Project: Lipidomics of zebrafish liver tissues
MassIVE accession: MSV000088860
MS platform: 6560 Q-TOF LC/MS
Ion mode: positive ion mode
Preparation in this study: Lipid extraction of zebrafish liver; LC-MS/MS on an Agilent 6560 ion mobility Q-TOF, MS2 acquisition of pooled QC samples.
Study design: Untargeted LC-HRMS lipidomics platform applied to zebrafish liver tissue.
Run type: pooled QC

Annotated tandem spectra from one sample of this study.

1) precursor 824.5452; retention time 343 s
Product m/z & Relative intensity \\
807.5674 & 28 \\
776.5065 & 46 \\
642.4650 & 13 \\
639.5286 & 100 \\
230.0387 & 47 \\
PS 39:5, C45H78NO10P, [M+H]+; phosphatidylserine by its class-specific fragments.
Peak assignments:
  642.4650 = C39H65NO4P+

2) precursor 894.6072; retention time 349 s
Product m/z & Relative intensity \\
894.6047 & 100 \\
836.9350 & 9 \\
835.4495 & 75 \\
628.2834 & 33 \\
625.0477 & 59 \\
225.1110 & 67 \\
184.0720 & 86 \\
Precursor ion composition C53H85NO8P+; no structure assigned.
Peak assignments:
  184.0720 = C5H15NO4P+
  225.1110 = C12H17O4+
  894.6047 = C53H85NO8P+ (precursor)

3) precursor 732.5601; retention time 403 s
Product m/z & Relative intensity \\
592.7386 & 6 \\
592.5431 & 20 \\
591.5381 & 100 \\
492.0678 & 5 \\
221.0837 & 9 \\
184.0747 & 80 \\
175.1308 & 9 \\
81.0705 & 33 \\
Composition C40H79NO8P+; not identified further. Likely class: Glycerophospholipids.
Peak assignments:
  81.0705 = C6H9+
  184.0747 = C12H10NO+

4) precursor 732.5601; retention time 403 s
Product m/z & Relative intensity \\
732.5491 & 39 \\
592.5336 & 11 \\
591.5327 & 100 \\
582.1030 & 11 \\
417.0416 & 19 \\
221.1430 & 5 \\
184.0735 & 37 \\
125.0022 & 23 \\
Composition C40H79NO8P+; not identified further. Likely class: Glycerophospholipids.
Peak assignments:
  184.0735 = C5H15NO4P+
  591.5327 = C38H71O4+
  732.5491 = C40H79NO8P+ (precursor)

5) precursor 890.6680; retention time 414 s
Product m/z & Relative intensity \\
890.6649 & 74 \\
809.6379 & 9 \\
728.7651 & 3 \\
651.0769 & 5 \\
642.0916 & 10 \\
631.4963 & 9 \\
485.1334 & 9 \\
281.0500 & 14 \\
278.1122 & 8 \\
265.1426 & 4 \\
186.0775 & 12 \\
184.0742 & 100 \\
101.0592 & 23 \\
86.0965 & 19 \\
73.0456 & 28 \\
phosphatidylcholine; PC 44:6; C52H92NO8P; [M+H]+.
Peak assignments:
  86.0965 = C5H12N+
  101.0592 = C5H9O2+
  809.6379 = C48H90O7P+
  890.6649 = C52H93NO8P+ (precursor)

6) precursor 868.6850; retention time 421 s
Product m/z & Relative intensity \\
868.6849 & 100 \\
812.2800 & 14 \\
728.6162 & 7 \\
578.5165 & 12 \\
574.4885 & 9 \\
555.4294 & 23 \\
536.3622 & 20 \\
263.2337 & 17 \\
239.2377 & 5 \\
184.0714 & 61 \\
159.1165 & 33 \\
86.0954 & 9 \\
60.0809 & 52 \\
Lipid: PC 42:3 (C50H94NO8P, [M+H]+).
Peak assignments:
  60.0809 = C3H10N+
  86.0954 = C5H12N+
  159.1165 = C12H15+
  239.2377 = C16H31O+
  536.3622 = C31H53O5P+•
  578.5165 = C36H68NO4+
  728.6162 = C46H82NO5+
  868.6849 = C50H95NO8P+ (precursor)

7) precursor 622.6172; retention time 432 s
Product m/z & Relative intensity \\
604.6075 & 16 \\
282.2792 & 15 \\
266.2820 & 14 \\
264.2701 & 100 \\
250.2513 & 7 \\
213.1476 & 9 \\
[M+H]+ of Cer 18:1;O2/22:0, C40H79NO3 (rule-based lipid annotation).
Peak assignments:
  213.1476 = C12H21O3+
  250.2513 = C17H32N+
  264.2701 = C18H34N+
  282.2792 = C18H36NO+
